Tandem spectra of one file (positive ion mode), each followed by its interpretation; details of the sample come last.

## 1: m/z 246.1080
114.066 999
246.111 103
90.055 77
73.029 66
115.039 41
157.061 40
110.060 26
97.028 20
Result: Likely formula C9H15N3O5 ([M+H]+, ion C9H16N3O5+). Confidence 0.86. It comes off at 0.3 min.
Peaks: 73.029: C3H5O2+; 90.055: C3H8NO2+; 114.066: C4H8N3O+; 115.039: C5H7O3+; 246.111: precursor

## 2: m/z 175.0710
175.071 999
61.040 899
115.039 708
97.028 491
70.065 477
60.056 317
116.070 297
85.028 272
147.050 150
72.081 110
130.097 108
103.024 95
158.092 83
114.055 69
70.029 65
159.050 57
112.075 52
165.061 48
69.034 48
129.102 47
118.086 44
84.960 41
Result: Ion formula C6H11N2O4+; adduct and structure open. Confidence 0.99. It comes off at 0.3 min.
Peaks: 69.034: C4H5O+; 70.029: C3H4NO+; 70.065: C4H8N+; 72.081: C4H10N+; 85.028: C4H5O2+; 97.028: C5H5O2+; 114.055: C5H8NO2+; 115.039: C5H7O3+; 116.070: C5H10NO2+; 175.071: precursor
Chance of each structure: [(3R,4S,5R)-3,4-dihydroxy-5-(hydroxymethyl)oxolan-2-yl]urea, NC(=O)NC1OC(CO)C(O)C1O as [M+H-H2O]+, p=0.18; NC1=NC2OC(CO)C(O)C2O1 as [M+H]+, p=0.16; NC1=NC2OCC(O)(CO)C2O1 as [M+H]+, p=0.08; NC1=NC2OCC(O)C(O)C2O1 as [M+H]+, p=0.05; none of these, p=0.53

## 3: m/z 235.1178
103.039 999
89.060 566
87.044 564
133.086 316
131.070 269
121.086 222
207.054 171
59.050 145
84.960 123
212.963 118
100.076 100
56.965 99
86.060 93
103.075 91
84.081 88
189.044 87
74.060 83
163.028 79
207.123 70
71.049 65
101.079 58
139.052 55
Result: Ion formula C10H19O6+; adduct and structure open. Confidence 0.99. It comes off at 0.6 min.
Peaks: 59.050: C3H7O+; 71.049: C4H7O+; 87.044: C4H7O2+; 89.060: C4H9O2+; 103.039: C4H7O3+; 103.075: C5H11O2+; 121.086: C5H13O3+; 131.070: C6H11O3+; 207.123: C9H19O5+
Chance of each structure: O=C1COCCOCCOCCOCCO1 as [M+H]+ (in silico), p=0.12; O=C(CO)OCCOCCOCCOCCO as [M+H-H2O]+, p=0.05; none of these, p=0.83

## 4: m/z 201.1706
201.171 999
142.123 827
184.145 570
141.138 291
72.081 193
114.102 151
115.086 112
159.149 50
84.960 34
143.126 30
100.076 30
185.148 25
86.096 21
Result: Likely formula C9H20N4O ([M+H]+, ion C9H21N4O+). Likely class: Carboxylic acids and derivatives. Confidence 0.98. It comes off at 0.6 min.
Peaks: 72.081: C4H10N+; 114.102: C5H12N3+; 115.086: C5H11N2O+; 141.138: C8H17N2+; 142.123: C8H16NO+; 159.149: C8H19N2O+; 184.145: C9H18N3O+; 201.171: precursor
Chance of each structure for C9H20N4O [M+H]+: N-[4-(diaminomethylideneamino)butyl]butanamide, CCCC(=O)NCCCCNC(=N)N, p=0.20; none of these, p=0.80

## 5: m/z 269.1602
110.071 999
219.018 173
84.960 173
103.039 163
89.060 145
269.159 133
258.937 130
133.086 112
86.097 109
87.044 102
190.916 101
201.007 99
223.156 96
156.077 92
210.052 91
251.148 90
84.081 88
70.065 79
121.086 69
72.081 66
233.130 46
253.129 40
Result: Likely formula C12H20N4O3 ([M+H]+, ion C12H21N4O3+). Likely class: Carboxylic acids and derivatives. Confidence 0.96. It comes off at 1.0 min.
Peaks: 70.065: C4H8N+; 72.081: C4H10N+; 84.081: C5H10N+; 86.097: C5H12N+; 87.044: C4H7O2+; 103.039: C4H7O3+; 110.071: C5H8N3+; 121.086: C5H13O3+; 156.077: C6H10N3O2+; 223.156: C11H19N4O+; 253.129: C11H17N4O3+; 269.159: precursor

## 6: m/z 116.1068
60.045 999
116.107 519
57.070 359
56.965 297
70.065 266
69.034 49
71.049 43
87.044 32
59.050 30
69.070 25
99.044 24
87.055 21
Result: Ion formula C6H14NO+; adduct and structure open. Likely class: Carboxylic acids and derivatives. Confidence 1.00. It comes off at 1.2 min.
Peaks: 57.070: C4H9+; 60.045: C2H6NO+; 70.065: C4H8N+; 71.049: C4H7O+; 116.107: precursor

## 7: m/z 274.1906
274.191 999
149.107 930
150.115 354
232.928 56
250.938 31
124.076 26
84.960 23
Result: Level 4: C16H23N3O | [M+H]+. It comes off at 2.4 min.
Peaks: 149.107: C9H13N2+; 150.115: C9H14N2+•; 274.191: precursor

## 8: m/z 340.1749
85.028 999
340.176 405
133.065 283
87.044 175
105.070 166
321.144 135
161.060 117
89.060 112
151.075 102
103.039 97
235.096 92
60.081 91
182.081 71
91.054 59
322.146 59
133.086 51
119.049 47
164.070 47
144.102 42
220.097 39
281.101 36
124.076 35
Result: Ion formula C17H26NO6+; adduct and structure open. Likely class: Fatty Acyls. Confidence 1.00. It comes off at 2.6 min.
Peaks: 60.081: C3H10N+; 85.028: C4H5O2+; 87.044: C4H7O2+; 89.060: C4H9O2+; 91.054: C7H7+; 103.039: C4H7O3+; 105.070: C8H9+; 119.049: C8H7O+; 133.065: C9H9O+; 144.102: C7H14NO2+; 151.075: C9H11O2+; 161.060: C10H9O2+; 164.070: C9H10NO2+; 182.081: C9H12NO3+; 235.096: C13H15O4+; 340.176: precursor

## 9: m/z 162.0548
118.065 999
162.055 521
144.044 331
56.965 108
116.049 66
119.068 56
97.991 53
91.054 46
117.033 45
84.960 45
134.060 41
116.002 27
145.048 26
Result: Likely formula C9H7NO2 ([M+H]+, ion C9H8NO2+). Confidence 0.99. It comes off at 2.9 min.
Peaks: 91.054: C7H7+; 116.049: C8H6N+; 117.033: C8H5O+; 118.065: C8H8N+; 134.060: C8H8NO+; 144.044: C9H6NO+; 162.055: precursor
Chance of each structure for C9H7NO2 [M+H]+: Indole-3-carboxylic acid, O=C(O)c1c[nH]c2ccccc12, p=0.30; 3aH-indole-6-carboxylic acid, O=C(O)C1=CC2=NC=CC2C=C1, p=0.07; 3aH-indole-5-carboxylic acid, O=C(O)C1=CC2C=CN=C2C=C1, p=0.05; none of these, p=0.58

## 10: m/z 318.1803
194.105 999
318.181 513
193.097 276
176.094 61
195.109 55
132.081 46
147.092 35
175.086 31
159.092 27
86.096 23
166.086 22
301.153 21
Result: Best ion formula, uncertain: C17H24N3O3+. Confidence 0.82. It comes off at 2.9 min.
Peaks: 132.081: C9H10N+; 193.097: C10H13N2O2+; 194.105: C10H14N2O2+•; 318.181: precursor

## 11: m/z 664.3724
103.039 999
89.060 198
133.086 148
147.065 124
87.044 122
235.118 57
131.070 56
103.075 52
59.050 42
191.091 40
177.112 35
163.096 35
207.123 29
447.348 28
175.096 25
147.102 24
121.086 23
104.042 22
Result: Likely formula C28H54O16 ([M+NH4]+, ion C28H58NO16+). Confidence 0.97. It comes off at 3.1 min.
Peaks: 59.050: C3H7O+; 87.044: C4H7O2+; 89.060: C4H9O2+; 103.039: C4H7O3+; 103.075: C5H11O2+; 131.070: C6H11O3+; 147.065: C6H11O4+; 191.091: C8H15O5+; 235.118: C10H19O6+
Chance of each structure for C28H54O16 [M+NH4]+: COC(=O)CCOCCOCCOCCOCCOCCOCCOCCOCCOCCOCCOCCOCC(=O)O, p=0.23; CC(=O)OCCOCCOCCOCCOCCOCCOCCOCCOCCOCCOCCOCCOCC(=O)O, p=0.11; COC(=O)COCCOCCOCCOCCOCCOCCOCCOCCOCCOCCOCCOCC(=O)OC, p=0.09; COC(=O)CCOCCOCCOCCOCCOCCOCCOCCOCCOCCOCCOCCOC(=O)OC (in silico), p=0.03; none of these, p=0.54

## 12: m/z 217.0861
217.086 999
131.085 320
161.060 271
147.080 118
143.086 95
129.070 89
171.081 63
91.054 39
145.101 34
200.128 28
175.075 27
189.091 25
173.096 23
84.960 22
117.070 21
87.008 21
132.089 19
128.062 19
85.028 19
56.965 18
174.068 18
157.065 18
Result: Ion formula C13H13O3+; adduct and structure open. Confidence 0.99. It comes off at 3.2 min.
Peaks: 85.028: C4H5O2+; 87.008: C3H3O3+; 91.054: C7H7+; 117.070: C9H9+; 129.070: C10H9+; 131.085: C10H11+; 143.086: C11H11+; 145.101: C11H13+; 147.080: C10H11O+; 157.065: C11H9O+; 161.060: C10H9O2+; 171.081: C12H11O+; 173.096: C12H13O+; 175.075: C11H11O2+; 189.091: C12H13O2+; 217.086: precursor

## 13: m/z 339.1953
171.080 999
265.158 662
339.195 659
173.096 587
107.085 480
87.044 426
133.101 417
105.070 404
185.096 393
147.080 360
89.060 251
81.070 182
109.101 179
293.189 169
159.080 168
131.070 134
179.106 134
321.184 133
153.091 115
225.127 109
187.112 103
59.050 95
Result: Ion formula C22H27O3+; adduct and structure open. Confidence 1.00. It comes off at 3.3 min.
Peaks: 59.050: C3H7O+; 81.070: C6H9+; 87.044: C4H7O2+; 105.070: C8H9+; 107.085: C8H11+; 109.101: C8H13+; 131.070: C6H11O3+; 147.080: C10H11O+; 153.091: C9H13O2+; 159.080: C11H11O+; 171.080: C12H11O+; 173.096: C12H13O+; 179.106: C11H15O2+; 185.096: C13H13O+; 187.112: C13H15O+; 225.127: C16H17O+; 265.158: C19H21O+; 293.189: C21H25O+; 321.184: C22H25O2+; 339.195: precursor

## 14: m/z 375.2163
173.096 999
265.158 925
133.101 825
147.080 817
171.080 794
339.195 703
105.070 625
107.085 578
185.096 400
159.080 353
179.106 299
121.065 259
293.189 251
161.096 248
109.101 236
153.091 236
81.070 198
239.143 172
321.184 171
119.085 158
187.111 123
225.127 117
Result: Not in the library, but it fragments like prednisolone (CC12C=CC(=O)C=C1CCC1C2C(O)CC2(C)C1CCC2(O)C(=O)CO) offset by +14.0157 = +CH2. Ion C22H31O5+, neutral C22H30O5. The formula is firmer than the structure. It comes off at 3.4 min.
Peaks: 105.070: C8H9+; 107.085: C8H11+; 109.101: C8H13+; 119.085: C9H11+; 121.065: C8H9O+; 147.080: C10H11O+; 159.080: C11H11O+; 161.096: C11H13O+; 171.080: C12H11O+; 173.096: C12H13O+; 179.106: C11H15O2+; 185.096: C13H13O+; 187.111: C13H15O+; 225.127: C16H17O+; 239.143: C17H19O+; 265.158: C19H21O+; 293.189: C21H25O+; 321.184: C22H25O2+; 339.195: C22H27O3+

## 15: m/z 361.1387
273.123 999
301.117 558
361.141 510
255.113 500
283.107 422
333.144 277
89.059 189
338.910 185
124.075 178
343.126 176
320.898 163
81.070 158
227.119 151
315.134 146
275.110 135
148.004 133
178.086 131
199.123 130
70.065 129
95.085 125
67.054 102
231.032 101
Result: Likely formula C18H20N2O6 ([M+H]+, ion C18H21N2O6+). Confidence 0.78. It comes off at 3.4 min.
Peaks: 67.054: C5H7+; 70.065: C4H8N+; 81.070: C6H9+; 89.059: C4H9O2+; 95.085: C7H11+; 124.075: C7H10NO+; 178.086: C10H12NO2+; 199.123: C13H15N2+; 255.113: C15H15N2O2+; 273.123: C15H17N2O3+; 283.107: C16H15N2O3+; 301.117: C16H17N2O4+; 315.134: C17H19N2O4+; 333.144: C17H21N2O5+; 361.141: precursor

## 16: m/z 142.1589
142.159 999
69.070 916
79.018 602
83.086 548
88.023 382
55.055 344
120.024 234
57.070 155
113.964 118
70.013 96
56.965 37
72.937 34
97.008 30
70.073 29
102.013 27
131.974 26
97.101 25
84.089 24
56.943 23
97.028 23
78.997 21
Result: Ion formula C9H20N+; adduct and structure open. Confidence 0.97. It comes off at 3.6 min.
Peaks: 55.055: C4H7+; 57.070: C4H9+; 69.070: C5H9+; 83.086: C6H11+; 142.159: precursor

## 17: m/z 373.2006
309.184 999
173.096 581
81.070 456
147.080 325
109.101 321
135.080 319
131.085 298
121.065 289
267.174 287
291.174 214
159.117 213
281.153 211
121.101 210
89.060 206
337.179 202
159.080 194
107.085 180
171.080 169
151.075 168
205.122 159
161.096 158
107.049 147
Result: Ion formula C22H29O5+; adduct and structure open. Confidence 1.00. It comes off at 3.7 min.
Peaks: 81.070: C6H9+; 107.049: C7H7O+; 107.085: C8H11+; 109.101: C8H13+; 121.065: C8H9O+; 121.101: C9H13+; 131.085: C10H11+; 135.080: C9H11O+; 147.080: C10H11O+; 151.075: C9H11O2+; 159.080: C11H11O+; 159.117: C12H15+; 161.096: C11H13O+; 171.080: C12H11O+; 173.096: C12H13O+; 205.122: C13H17O2+; 267.174: C19H23O+; 281.153: C19H21O2+; 291.174: C21H23O+; 309.184: C21H25O2+; 337.179: C22H25O3+

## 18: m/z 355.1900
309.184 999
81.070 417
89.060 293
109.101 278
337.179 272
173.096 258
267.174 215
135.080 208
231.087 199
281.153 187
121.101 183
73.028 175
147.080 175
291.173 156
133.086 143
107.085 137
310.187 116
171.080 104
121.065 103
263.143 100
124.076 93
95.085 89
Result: Ion formula C22H27O4+; adduct and structure open. Confidence 0.99. It comes off at 3.7 min.
Peaks: 73.028: C3H5O2+; 81.070: C6H9+; 95.085: C7H11+; 107.085: C8H11+; 109.101: C8H13+; 121.065: C8H9O+; 121.101: C9H13+; 135.080: C9H11O+; 147.080: C10H11O+; 171.080: C12H11O+; 173.096: C12H13O+; 263.143: C19H19O+; 267.174: C19H23O+; 281.153: C19H21O2+; 291.173: C21H23O+; 309.184: C21H25O2+; 337.179: C22H25O3+
Chance of each structure for C22H26O4 [M+H]+: CC12C=CC(=O)C=C1C1OC1C1C2CCC2(C)C1CCC21CCC(=O)O1, p=0.10; CC(=O)C1(OC=O)CCC2C3C=CC4=CC(=O)C=CC4(C)C3CCC21C, p=0.06; CC(C(=O)O)C1CCC2C3CCC4=CC(=O)C=CC4(C)C3=CC(=O)C12C (in silico), p=0.05; C=C1CC2C3C=C(C)C4=CC(=O)C=CC4(C)C3CCC2(C)C1(O)C(=O)O, p=0.04; CC12C=CC(=O)C=C1CCC1C2C(=O)CC2(C)C(=CCC(=O)O)CCC12, p=0.04; none of these, p=0.71

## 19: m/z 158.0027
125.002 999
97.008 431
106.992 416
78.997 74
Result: No confident match or formula. It comes off at 3.8 min.

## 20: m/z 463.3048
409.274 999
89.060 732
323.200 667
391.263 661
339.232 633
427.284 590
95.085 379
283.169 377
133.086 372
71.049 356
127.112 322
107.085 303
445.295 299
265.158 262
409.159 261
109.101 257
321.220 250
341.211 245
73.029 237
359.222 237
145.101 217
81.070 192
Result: Ion formula C27H43O6+; adduct and structure open. Confidence 0.98. It comes off at 3.8 min.
Peaks: 71.049: C4H7O+; 73.029: C3H5O2+; 81.070: C6H9+; 95.085: C7H11+; 107.085: C8H11+; 109.101: C8H13+; 127.112: C8H15O+; 145.101: C11H13+; 359.222: C22H31O4+; 391.263: C27H35O2+; 409.274: C27H37O3+; 427.284: C27H39O4+; 445.295: C27H41O5+
Chance of each structure for C27H42O6 [M+H]+: 2-dehydroecdysone, CC(C(O)CCC(C)(C)O)C1CCC2(O)C3=CC(=O)C4CC(O)C(=O)CC4(C)C3CCC12C, p=0.14; shidasterone, CC1(C)CCC(C(C)(O)C2CCC3(O)C4=CC(=O)C5CC(O)C(O)CC5(C)C4CCC23C)O1, p=0.11; 3-dehydroecdysone, CC(C(O)CCC(C)(C)O)C1CCC2(O)C3=CC(=O)C4CC(=O)C(O)CC4(C)C3CCC12C, p=0.08; none of these, p=0.67

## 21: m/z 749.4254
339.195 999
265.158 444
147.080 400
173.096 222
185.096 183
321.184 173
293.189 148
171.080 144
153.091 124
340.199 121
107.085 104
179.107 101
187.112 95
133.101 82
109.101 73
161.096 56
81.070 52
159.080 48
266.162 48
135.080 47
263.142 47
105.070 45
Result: Ion formula C44H61O10+; adduct and structure open. Likely class: Steroids and steroid derivatives. Confidence 0.96. It comes off at 3.8 min.
Peaks: 81.070: C6H9+; 105.070: C8H9+; 107.085: C8H11+; 109.101: C8H13+; 135.080: C9H11O+; 147.080: C10H11O+; 153.091: C9H13O2+; 159.080: C11H11O+; 161.096: C11H13O+; 171.080: C12H11O+; 173.096: C12H13O+; 179.107: C11H15O2+; 185.096: C13H13O+; 187.112: C13H15O+; 263.142: C19H19O+; 265.158: C19H21O+; 293.189: C21H25O+; 321.184: C22H25O2+; 339.195: C22H27O3+

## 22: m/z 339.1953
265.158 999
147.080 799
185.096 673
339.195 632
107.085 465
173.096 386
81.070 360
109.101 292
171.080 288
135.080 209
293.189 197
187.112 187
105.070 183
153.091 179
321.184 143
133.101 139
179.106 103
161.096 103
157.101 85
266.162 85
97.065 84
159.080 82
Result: Ion formula C22H27O3+; adduct and structure open. Confidence 1.00. Possibly an in-source product of scan 21. It comes off at 3.9 min.
Peaks: 81.070: C6H9+; 97.065: C6H9O+; 105.070: C8H9+; 107.085: C8H11+; 109.101: C8H13+; 135.080: C9H11O+; 147.080: C10H11O+; 153.091: C9H13O2+; 157.101: C12H13+; 159.080: C11H11O+; 161.096: C11H13O+; 171.080: C12H11O+; 173.096: C12H13O+; 179.106: C11H15O2+; 185.096: C13H13O+; 187.112: C13H15O+; 265.158: C19H21O+; 293.189: C21H25O+; 321.184: C22H25O2+; 339.195: precursor

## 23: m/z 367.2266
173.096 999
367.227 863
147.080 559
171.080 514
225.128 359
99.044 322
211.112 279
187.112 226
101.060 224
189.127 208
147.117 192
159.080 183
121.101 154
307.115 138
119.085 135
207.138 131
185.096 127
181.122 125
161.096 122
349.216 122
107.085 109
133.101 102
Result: Ion formula C24H31O3+; adduct and structure open. Likely class: Steroids and steroid derivatives. Confidence 0.99. It comes off at 3.9 min.
Peaks: 99.044: C5H7O2+; 101.060: C5H9O2+; 107.085: C8H11+; 119.085: C9H11+; 121.101: C9H13+; 147.080: C10H11O+; 147.117: C11H15+; 159.080: C11H11O+; 161.096: C11H13O+; 171.080: C12H11O+; 173.096: C12H13O+; 181.122: C11H17O2+; 185.096: C13H13O+; 187.112: C13H15O+; 189.127: C13H17O+; 207.138: C13H19O2+; 211.112: C15H15O+; 225.128: C16H17O+; 349.216: C24H29O2+; 367.227: precursor

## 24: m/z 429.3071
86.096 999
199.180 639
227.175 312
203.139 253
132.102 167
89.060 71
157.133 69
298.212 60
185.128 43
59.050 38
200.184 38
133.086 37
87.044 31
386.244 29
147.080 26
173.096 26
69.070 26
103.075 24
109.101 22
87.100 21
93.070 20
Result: Likely formula C21H40N4O5 ([M+H]+, ion C21H41N4O5+). Confidence 0.96. It comes off at 3.9 min.
Peaks: 86.096: C5H12N+; 132.102: C6H14NO2+; 157.133: C8H17N2O+; 185.128: C9H17N2O2+; 199.180: C11H23N2O+; 203.139: C9H19N2O3+; 227.175: C12H23N2O2+; 298.212: C15H28N3O3+

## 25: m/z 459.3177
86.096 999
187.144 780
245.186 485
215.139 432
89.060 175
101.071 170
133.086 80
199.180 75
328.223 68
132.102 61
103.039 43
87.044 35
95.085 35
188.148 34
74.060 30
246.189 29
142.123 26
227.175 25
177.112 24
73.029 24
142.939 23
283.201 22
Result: Likely formula C22H42N4O6 ([M+H]+, ion C22H43N4O6+). Confidence 0.97. It comes off at 3.9 min.
Peaks: 86.096: C5H12N+; 101.071: C4H9N2O+; 103.039: C4H7O3+; 132.102: C6H14NO2+; 187.144: C9H19N2O2+; 199.180: C11H23N2O+; 215.139: C10H19N2O3+; 245.186: C12H25N2O3+; 328.223: C16H30N3O4+

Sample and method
Sample origin: Homo sapiens
Acquired on: Q Exactive
Study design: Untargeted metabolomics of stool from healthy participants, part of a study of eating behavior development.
Method: C18 RP-UHPLC, Q Exactive, positive mode
Clinical group: healthy
Extract: ethanol-water (9:1)
Material: stool
Data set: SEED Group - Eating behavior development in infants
